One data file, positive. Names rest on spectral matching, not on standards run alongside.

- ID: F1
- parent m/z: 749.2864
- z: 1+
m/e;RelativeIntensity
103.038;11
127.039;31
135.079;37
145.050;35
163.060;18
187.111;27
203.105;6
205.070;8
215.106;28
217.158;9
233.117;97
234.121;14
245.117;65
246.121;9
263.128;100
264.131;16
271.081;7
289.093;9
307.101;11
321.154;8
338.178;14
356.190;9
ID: Composition C33H49O19+; not identified further. Retention time: 3.6 min.
Peak assignments: 321.154 = C14H25O8+; 271.081 = C12H15O7+; 263.128 = C15H19O4+; 245.117 = C15H17O3+; 233.117 = C14H17O3+; 217.158 = C15H21O+; 215.106 = C14H15O2+; 205.070 = C8H13O6+; 163.060 = C6H11O5+; 145.050 = C6H9O4+; 135.079 = C9H11O+; 127.039 = C6H7O3+; 103.038 = C4H7O3+

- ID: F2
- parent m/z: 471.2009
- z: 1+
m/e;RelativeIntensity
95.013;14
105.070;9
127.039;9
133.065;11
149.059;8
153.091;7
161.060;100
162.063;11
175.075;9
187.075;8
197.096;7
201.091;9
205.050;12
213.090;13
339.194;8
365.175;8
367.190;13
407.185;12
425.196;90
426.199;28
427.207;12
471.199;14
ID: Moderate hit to Limonin, CC1(C)OC2CC(=O)OCC23C1CC(=O)C1(C)C3CCC2(C)C(c3ccoc3)OC(=O)C3OC321; C26H30O8 as [M+H]+. The formula is firmer than the structure. Retention time: 3.7 min.
Peak assignments: 471.199 = C26H31O8+ (precursor); 425.196 = C25H29O6+ loss of CH2O2; 407.185 = C25H27O5+ loss of CH2O2 + H2O; 367.190 = C23H27O4+; 365.175 = C23H25O4+; 339.194 = C22H27O3+; 213.090 = C14H13O2+; 205.050 = C11H9O4+; 201.091 = C13H13O2+; 197.096 = C14H13O+; 187.075 = C12H11O2+; 175.075 = C11H11O2+; 161.060 = C10H9O2+; 149.059 = C9H9O2+; 133.065 = C9H9O+; 105.070 = C8H9+; 95.013 = C5H3O2+

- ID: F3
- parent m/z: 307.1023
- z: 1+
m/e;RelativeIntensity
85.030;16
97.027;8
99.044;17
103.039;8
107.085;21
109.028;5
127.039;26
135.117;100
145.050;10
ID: Tentative composition C12H19O9+. Retention time: 3.8 min.
Peak assignments: 145.050 = C6H9O4+; 127.039 = C6H7O3+; 109.028 = C6H5O2+; 107.085 = C8H11+; 103.039 = C4H7O3+; 99.044 = C5H7O2+

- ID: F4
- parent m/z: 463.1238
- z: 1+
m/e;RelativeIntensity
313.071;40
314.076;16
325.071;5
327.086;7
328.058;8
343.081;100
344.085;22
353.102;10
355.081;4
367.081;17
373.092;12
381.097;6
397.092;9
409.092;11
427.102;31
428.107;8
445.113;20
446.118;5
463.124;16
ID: [M+H]+ of C22H22O11. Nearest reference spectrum Scoparin, COc1cc(-c2cc(=O)c3c(O)cc(O)c(C4OC(CO)C(O)C(O)C4O)c3o2)ccc1O; the fit is partial, so an isomer is as likely. The isomer Isoscoparin (COc1cc(-c2cc(=O)c3c(O)c(C4OC(CO)C(O)C(O)C4O)c(O)cc3o2)ccc1O) fits about as well. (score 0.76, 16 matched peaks). Retention time: 3.9 min.
Peak assignments: 463.124 = C22H23O11+ (precursor); 445.113 = C22H21O10+ loss of H2O; 427.102 = C22H19O9+ loss of 2 H2O; 409.092 = C22H17O8+ loss of 3 H2O; 397.092 = C21H17O8+ loss of CH6O3; 381.097 = C21H17O7+ loss of CH6O4; 373.092 = C19H17O8+ loss of C3H6O3; 367.081 = C20H15O7+ loss of C2H8O4; 355.081 = C19H15O7+; 353.102 = C20H17O6+; 343.081 = C18H15O7+; 325.071 = C18H13O6+; 313.071 = C17H13O6+

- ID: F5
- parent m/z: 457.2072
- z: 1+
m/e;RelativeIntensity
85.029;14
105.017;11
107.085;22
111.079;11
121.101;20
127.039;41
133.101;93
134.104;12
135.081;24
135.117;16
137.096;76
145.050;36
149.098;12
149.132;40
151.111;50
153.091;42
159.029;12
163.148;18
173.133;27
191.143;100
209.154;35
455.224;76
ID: Ion C22H33O10+, likely [M+H]+ of C22H32O10; structure open. Retention time: 4.0 min.
Peak assignments: 209.154 = C13H21O2+; 191.143 = C13H19O+; 173.133 = C13H17+; 163.148 = C12H19+; 159.029 = C6H7O5+; 153.091 = C9H13O2+; 151.111 = C10H15O+; 149.132 = C11H17+; 145.050 = C6H9O4+; 137.096 = C9H13O+; 135.117 = C10H15+; 135.081 = C9H11O+; 133.101 = C10H13+; 127.039 = C6H7O3+; 121.101 = C9H13+; 107.085 = C8H11+; 105.017 = C3H5O4+; 85.029 = C4H5O2+
Candidates for C22H32O10 [M+H]+, with the chance of each: CC1=CC(=O)CC(C)(C)C1C=CC(C)OC1OC(COC(=O)CC(=O)O)C(O)C(O)C1O (in silico): 19%; none of these: 81%

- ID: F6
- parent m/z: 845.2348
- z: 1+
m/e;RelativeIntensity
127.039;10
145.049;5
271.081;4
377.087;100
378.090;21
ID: Composition C36H45O23+; not identified further. Retention time: 4.0 min.
Peak assignments: 377.087 = C18H17O9+; 271.081 = C12H15O7+; 145.049 = C6H9O4+; 127.039 = C6H7O3+

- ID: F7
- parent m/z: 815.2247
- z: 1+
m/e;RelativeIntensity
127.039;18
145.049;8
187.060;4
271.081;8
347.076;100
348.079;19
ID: Composition C35H43O22+; not identified further. Retention time: 4.0 min.
Peak assignments: 347.076 = C17H15O8+; 271.081 = C12H15O7+; 187.060 = C8H11O5+; 145.049 = C6H9O4+; 127.039 = C6H7O3+

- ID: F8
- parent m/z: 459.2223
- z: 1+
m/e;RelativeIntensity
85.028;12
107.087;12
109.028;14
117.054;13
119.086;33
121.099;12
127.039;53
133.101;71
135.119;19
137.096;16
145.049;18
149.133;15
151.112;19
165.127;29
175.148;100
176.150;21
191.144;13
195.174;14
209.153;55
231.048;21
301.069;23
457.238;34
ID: Ion C22H35O10+, likely [M+H]+ of C22H34O10; structure open. Retention time: 4.2 min.
Peak assignments: 209.153 = C13H21O2+; 195.174 = C13H23O+; 191.144 = C13H19O+; 175.148 = C13H19+; 165.127 = C11H17O+; 151.112 = C10H15O+; 149.133 = C11H17+; 145.049 = C6H9O4+; 137.096 = C9H13O+; 133.101 = C10H13+; 127.039 = C6H7O3+; 119.086 = C9H11+; 117.054 = C5H9O3+; 109.028 = C6H5O2+; 85.028 = C4H5O2+
Candidates for C22H34O10 [M+H]+, with the chance of each: CC1=CC(=O)CC(C)(C)C1CCC(C)OC1OC(COC(=O)CC(=O)O)C(O)C(O)C1O: 16%; none of these: 84%

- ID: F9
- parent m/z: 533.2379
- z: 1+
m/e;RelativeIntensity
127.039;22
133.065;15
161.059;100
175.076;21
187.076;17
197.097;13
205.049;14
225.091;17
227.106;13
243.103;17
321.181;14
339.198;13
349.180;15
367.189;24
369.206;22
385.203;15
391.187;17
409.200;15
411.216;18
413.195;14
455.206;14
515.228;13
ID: Ion C28H37O10+, likely [M+H]+ of C28H36O10; structure open. Retention time: 4.3 min.
Peak assignments: 515.228 = C28H35O9+ loss of H2O; 455.206 = C26H31O7+ loss of C2H6O3; 413.195 = C24H29O6+; 411.216 = C25H31O5+; 409.200 = C25H29O5+; 369.206 = C23H29O4+; 349.180 = C23H25O3+; 227.106 = C15H15O2+; 225.091 = C15H13O2+; 205.049 = C11H9O4+; 187.076 = C12H11O2+; 175.076 = C11H11O2+; 161.059 = C10H9O2+; 133.065 = C9H9O+; 127.039 = C6H7O3+
Candidates for C28H36O10 [M+H]+, with the chance of each: Nomilinic acid, CC(=O)OC(CC(=O)O)C1(C)C(C(C)(C)O)CC(=O)C2(C)C1CCC1(C)C(c3ccoc3)OC(=O)C3OC312: 48%; CC(=O)OC(C)(C)C1C(=O)CC2(C)C(CCC3(C)C(c4ccoc4)OC(=O)C4OC432)C1(C)C(O)CC(=O)O: 6%; CC(=O)OC1CC2C(C)(C)OC(=O)CC(O)C2(C)C2C(O)CC3(C)C(c4ccoc4)OC(=O)C4OC43C12C: 5%; none of these: 41%

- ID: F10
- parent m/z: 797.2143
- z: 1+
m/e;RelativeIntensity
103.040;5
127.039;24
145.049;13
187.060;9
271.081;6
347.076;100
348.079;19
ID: Composition C35H41O21+; not identified further. Retention time: 4.4 min.
Peak assignments: 347.076 = C17H15O8+; 271.081 = C12H15O7+; 187.060 = C8H11O5+; 145.049 = C6H9O4+; 127.039 = C6H7O3+; 103.040 = C4H7O3+

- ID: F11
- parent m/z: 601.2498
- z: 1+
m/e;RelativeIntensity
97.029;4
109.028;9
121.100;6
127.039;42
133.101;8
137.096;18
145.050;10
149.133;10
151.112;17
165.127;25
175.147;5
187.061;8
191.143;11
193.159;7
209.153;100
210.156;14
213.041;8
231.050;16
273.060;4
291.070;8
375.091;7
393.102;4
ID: Ion C28H41O14+, likely [M+H]+ of C28H40O14; structure open. Retention time: 4.5 min.
Peak assignments: 393.102 = C15H21O12+; 375.091 = C15H19O11+; 291.070 = C11H15O9+; 273.060 = C11H13O8+; 231.050 = C9H11O7+; 209.153 = C13H21O2+; 193.159 = C13H21O+; 191.143 = C13H19O+; 187.061 = C8H11O5+; 175.147 = C13H19+; 165.127 = C11H17O+; 151.112 = C10H15O+; 149.133 = C11H17+; 145.050 = C6H9O4+; 137.096 = C9H13O+; 133.101 = C10H13+; 127.039 = C6H7O3+; 121.100 = C9H13+; 109.028 = C6H5O2+; 97.029 = C5H5O2+
Candidates for C28H40O14 [M+H]+, with the chance of each: CC1=CC(=O)CC(C)(C)C1C=CC(C)OC1OC(COC(=O)CC(=O)O)C(O)C(OC(=O)CC(C)(O)CC(=O)O)C1O (in silico): 11%; none of these: 89%

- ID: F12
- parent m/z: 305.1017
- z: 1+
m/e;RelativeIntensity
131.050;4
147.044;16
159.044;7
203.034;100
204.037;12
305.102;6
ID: [M+H]+, C16H16O6, CC(C)(O)C(O)COc1c2ccoc2cc2oc(=O)ccc12, Oxypeucedanin [level 2]. Retention time: 4.6 min.
Peak assignments: 305.102 = C16H17O6+ (precursor); 203.034 = C11H7O4+ from *Oc1c2ccoc2cc2oc(=O)ccc12; 159.044 = C10H7O2+; 147.044 = C9H7O2+; 131.050 = C9H7O+

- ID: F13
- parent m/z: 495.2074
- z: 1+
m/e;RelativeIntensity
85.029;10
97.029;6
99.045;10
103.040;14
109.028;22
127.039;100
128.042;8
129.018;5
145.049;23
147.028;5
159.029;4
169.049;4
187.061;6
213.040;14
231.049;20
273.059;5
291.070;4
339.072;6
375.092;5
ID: Ion C21H35O13+, likely [M+H]+ of C21H34O13; structure open. Retention time: 4.6 min.
Peak assignments: 291.070 = C11H15O9+; 273.059 = C11H13O8+; 231.049 = C9H11O7+; 213.040 = C9H9O6+; 187.061 = C8H11O5+; 169.049 = C8H9O4+; 159.029 = C6H7O5+; 147.028 = C5H7O5+; 145.049 = C6H9O4+; 129.018 = C5H5O4+; 127.039 = C6H7O3+; 109.028 = C6H5O2+; 103.040 = C4H7O3+; 99.045 = C5H7O2+; 97.029 = C5H5O2+; 85.029 = C4H5O2+

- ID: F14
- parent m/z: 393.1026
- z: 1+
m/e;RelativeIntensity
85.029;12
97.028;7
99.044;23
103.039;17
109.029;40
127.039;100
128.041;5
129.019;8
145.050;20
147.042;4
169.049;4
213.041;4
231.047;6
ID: Composition C15H21O12+; not identified further. Retention time: 4.6 min.
Peak assignments: 169.049 = C8H9O4+; 145.050 = C6H9O4+; 129.019 = C5H5O4+; 127.039 = C6H7O3+; 109.029 = C6H5O2+; 103.039 = C4H7O3+; 99.044 = C5H7O2+; 97.028 = C5H5O2+; 85.029 = C4H5O2+

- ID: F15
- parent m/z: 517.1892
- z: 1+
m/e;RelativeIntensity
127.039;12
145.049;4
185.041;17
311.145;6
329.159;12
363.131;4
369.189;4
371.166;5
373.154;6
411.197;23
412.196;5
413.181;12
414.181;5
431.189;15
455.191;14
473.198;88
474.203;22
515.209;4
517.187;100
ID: Ion C21H34NaO13+, likely [M+Na]+ of C21H34O13; structure open. Retention time: 4.6 min.
Peak assignments: 517.187 = C21H34NaO13+ (precursor); 473.198 = C20H34NaO11+ loss of CO2; 431.189 = C18H32NaO10+ loss of C3H2O3; 413.181 = C20H29O9+; 369.189 = C19H29O7+; 329.159 = C16H25O7+; 311.145 = C14H24NaO6+; 185.041 = C6H10NaO5+; 145.049 = C6H9O4+; 127.039 = C6H7O3+

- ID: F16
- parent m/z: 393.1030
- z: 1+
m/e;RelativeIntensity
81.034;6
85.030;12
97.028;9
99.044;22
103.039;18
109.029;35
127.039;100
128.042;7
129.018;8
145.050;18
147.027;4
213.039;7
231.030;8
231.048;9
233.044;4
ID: Composition C15H21O12+; not identified further. Retention time: 4.7 min.
Peak assignments: 233.044 = C12H9O5+; 213.039 = C9H9O6+; 145.050 = C6H9O4+; 129.018 = C5H5O4+; 127.039 = C6H7O3+; 109.029 = C6H5O2+; 103.039 = C4H7O3+; 99.044 = C5H7O2+; 97.028 = C5H5O2+; 81.034 = C5H5O+

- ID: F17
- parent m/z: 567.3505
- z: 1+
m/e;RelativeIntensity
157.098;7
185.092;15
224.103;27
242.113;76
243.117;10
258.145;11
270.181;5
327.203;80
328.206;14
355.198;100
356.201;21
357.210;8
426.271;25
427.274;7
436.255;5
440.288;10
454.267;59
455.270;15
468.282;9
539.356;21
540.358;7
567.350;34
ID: Ion C27H47N6O7+, likely [M+H]+ of C27H46N6O7; structure open. Retention time: 4.7 min.
Peak assignments: 567.350 = C27H47N6O7+ (precursor); 539.356 = C26H47N6O6+ loss of CO; 468.282 = C22H38N5O6+ loss of C5H9NO; 454.267 = C21H36N5O6+; 436.255 = C21H34N5O5+; 426.271 = C20H36N5O5+; 357.210 = C11H29N6O7+; 355.198 = C16H27N4O5+; 327.203 = C15H27N4O4+; 270.181 = C13H24N3O3+; 258.145 = C11H20N3O4+; 242.113 = C10H16N3O4+; 224.103 = C10H14N3O3+; 185.092 = C8H13N2O3+; 157.098 = C7H13N2O2+
Candidates for C27H46N6O7 [M+H]+, with the chance of each: Cyclo(glycylleucylvalylleucylprolylseryl), CC(C)CC1N=C(O)C(C(C)C)N=C(O)C(CC(C)C)N=C(O)CN=C(O)C(CO)N=C(O)C2CCCN2C1=O: 9%; CCC(C)C1NC(=O)CNC(=O)C(CO)NC(=O)C2CCCN2C(=O)C(C(C)CC)NC(=O)C(C(C)C)NC1=O (in silico): 6%; none of these: 85%

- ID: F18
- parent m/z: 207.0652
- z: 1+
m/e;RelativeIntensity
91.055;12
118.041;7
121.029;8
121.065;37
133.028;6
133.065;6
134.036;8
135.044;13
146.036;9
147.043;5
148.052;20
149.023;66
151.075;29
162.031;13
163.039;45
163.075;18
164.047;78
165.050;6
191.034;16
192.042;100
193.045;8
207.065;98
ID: C11H10O4, seen as [M+H]+. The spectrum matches Citropten, c12ccc(=O)oc1cc(OC)cc2OC (MSI level 2). Retention time: 5.1 min.
Peak assignments: 207.065 = C11H11O4+ (precursor); 192.042 = C10H8O4+•; 191.034 = C10H7O4+ loss of CH4; 164.047 = C9H8O3+•; 163.075 = C10H11O2+ loss of CO2; 163.039 = C9H7O3+ loss of C2H4O; 162.031 = C9H6O3+•; 151.075 = C9H11O2+ loss of C2O2; 149.023 = C8H5O3+ loss of C3H6O; 148.052 = C9H8O2+•; 147.043 = C9H7O2+ loss of C2H4O2; 135.044 = C8H7O2+ loss of C3H4O2; 133.065 = C9H9O+ loss of C2H2O3; 133.028 = C8H5O2+ loss of C3H6O2; 121.065 = C8H9O+ loss of C3H2O3; 121.029 = C7H5O2+ loss of C4H6O2

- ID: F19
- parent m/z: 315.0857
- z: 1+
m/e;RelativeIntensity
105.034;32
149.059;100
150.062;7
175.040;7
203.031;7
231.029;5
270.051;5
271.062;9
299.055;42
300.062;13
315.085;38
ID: Ion C17H15O6+, likely [M+H]+ of C17H14O6; structure open. Retention time: 5.5 min.
Peak assignments: 315.085 = C17H15O6+ (precursor); 300.062 = C16H12O6+•; 299.055 = C16H11O6+ loss of CH4; 231.029 = C12H7O5+ loss of C5H8O; 149.059 = C9H9O2+; 105.034 = C7H5O+

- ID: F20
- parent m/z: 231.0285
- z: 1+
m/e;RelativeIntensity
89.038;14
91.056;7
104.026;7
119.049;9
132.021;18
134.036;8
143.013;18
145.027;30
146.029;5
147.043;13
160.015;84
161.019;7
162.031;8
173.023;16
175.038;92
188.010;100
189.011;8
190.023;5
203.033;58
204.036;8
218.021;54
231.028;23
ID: Composition C12H7O5+; not identified further. Retention time: 5.7 min.
Peak assignments: 231.028 = C12H7O5+ (precursor); 218.021 = C11H6O5+•; 203.033 = C11H7O4+ loss of CO; 175.038 = C10H7O3+ loss of C2O2; 147.043 = C9H7O2+ loss of C3O3

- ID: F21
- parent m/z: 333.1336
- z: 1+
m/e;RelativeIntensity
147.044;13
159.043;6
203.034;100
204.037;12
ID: Ion C18H21O6+, likely [M+H]+ of C18H20O6; structure open. Likely class: Coumarins and derivatives. Retention time: 5.9 min.
Peak assignments: 203.034 = C11H7O4+; 159.043 = C10H7O2+; 147.044 = C9H7O2+
Candidates for C18H20O6 [M+H]+, with the chance of each: CCOC(C)(C)C(O)COc1c2ccoc2cc2oc(=O)ccc12: 30%; CCOC(COc1c2ccoc2cc2oc(=O)ccc12)C(C)(C)O (in silico): 3%; none of these: 67%

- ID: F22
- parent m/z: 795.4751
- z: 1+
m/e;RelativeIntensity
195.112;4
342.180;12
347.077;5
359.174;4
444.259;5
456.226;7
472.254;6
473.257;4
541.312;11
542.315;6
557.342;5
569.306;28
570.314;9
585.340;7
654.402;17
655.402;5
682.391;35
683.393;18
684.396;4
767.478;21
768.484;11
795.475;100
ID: Ion C41H63N8O8+, likely [M+H]+ of C41H62N8O8; structure open. Retention time: 6.0 min.
Peak assignments: 795.475 = C41H63N8O8+ (precursor); 682.391 = C35H52N7O7+; 569.306 = C24H41N8O8+; 541.312 = C28H41N6O5+; 473.257 = C30H35NO4+•; 347.077 = C18H11N4O4+; 342.180 = C19H24N3O3+; 195.112 = C10H15N2O2+
Candidates for C41H62N8O8 [M+H]+, with the chance of each: CC(C)CC1N=C(O)C(CC(C)C)N=C(O)C(CC(C)C)N=C(O)CN=C(O)CN=C(O)C(Cc2ccccc2)N=C(O)C2CCCN2C(=O)C2CCCN2C1=O: 20%; CCC(C)C1N=C(O)C(CC(C)C)N=C(O)C(CC(C)C)N=C(O)CN=C(O)CN=C(O)C(Cc2ccccc2)N=C(O)C2CCCN2C(=O)C2CCCN2C1=O (in silico): 5%; CCC(C)C1N=C(O)C(CC(C)C)N=C(O)CN=C(O)CN=C(O)C(Cc2ccccc2)N=C(O)C2CCCN2C(=O)C2CCCN2C(=O)C(CC(C)C)N=C1O (in silico): 5%; CCC(C)C1N=C(O)CN=C(O)CN=C(O)C(Cc2ccccc2)N=C(O)C2CCCN2C(=O)C2CCCN2C(=O)C(CC(C)C)N=C(O)C(CC(C)C)N=C1O (in silico): 3%; none of these: 67%

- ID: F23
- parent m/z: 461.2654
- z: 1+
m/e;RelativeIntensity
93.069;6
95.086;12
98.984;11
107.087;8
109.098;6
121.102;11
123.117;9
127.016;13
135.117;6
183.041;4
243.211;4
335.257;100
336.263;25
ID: Ion C23H42O7P+, likely [M+H]+ of C23H41O7P; structure open. Retention time: 7.1 min.
Peak assignments: 335.257 = C21H35O3+; 243.211 = C18H27+; 183.041 = C5H12O5P+; 135.117 = C10H15+; 127.016 = C2H8O4P+; 123.117 = C9H15+; 121.102 = C9H13+; 98.984 = H4O4P+; 95.086 = C7H11+; 93.069 = C7H9+
Candidates for C23H41O7P [M+H]+, with the chance of each: CCC=CCC=CCC=CCCCCCCCC(=O)OCC(O)COP(=O)(O)OCC: 44%; CCC=CCC=CCC=CCCCCCCCC(=O)OC(CO)COP(=O)(O)OCC (in silico): 4%; none of these: 52%

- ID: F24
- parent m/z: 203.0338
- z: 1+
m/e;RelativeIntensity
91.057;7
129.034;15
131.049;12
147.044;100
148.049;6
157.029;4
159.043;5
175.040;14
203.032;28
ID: Composition C11H7O4+; not identified further. Retention time: 7.7 min.
Peak assignments: 203.032 = C11H7O4+ (precursor); 147.044 = C9H7O2+ loss of C2O2; 131.049 = C9H7O+ loss of C2O3; 129.034 = C9H5O+ loss of C2H2O3

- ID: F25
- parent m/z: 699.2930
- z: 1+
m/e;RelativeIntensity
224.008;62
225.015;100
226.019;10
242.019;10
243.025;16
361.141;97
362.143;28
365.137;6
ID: Composition C42H44NaO8+; not identified further. Retention time: 7.7 min.
Peak assignments: 365.137 = C22H21O5+; 361.141 = C21H22NaO4+; 225.015 = C11H6NaO4+

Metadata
Source given for the study: food metagenome
Mass spectrometer: maXis
Study design: Untargeted metabolomics survey of many fruits, vegetables and herbs as part of the Global FoodOmics project. Each food item is extracted with ethanol and profiled by LC-MS/MS, with solvent blanks between samples.
Preparation in this study: Standard ethanol extraction; C18 reversed-phase UHPLC; Bruker maXis Impact Q-TOF, positive polarity LC-MS/MS.
Extract: ethanol
Method: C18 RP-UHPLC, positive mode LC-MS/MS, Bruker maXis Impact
Material: lemon peel
Study: GFOP - Food - Plate2 fruit vegetable
Accession: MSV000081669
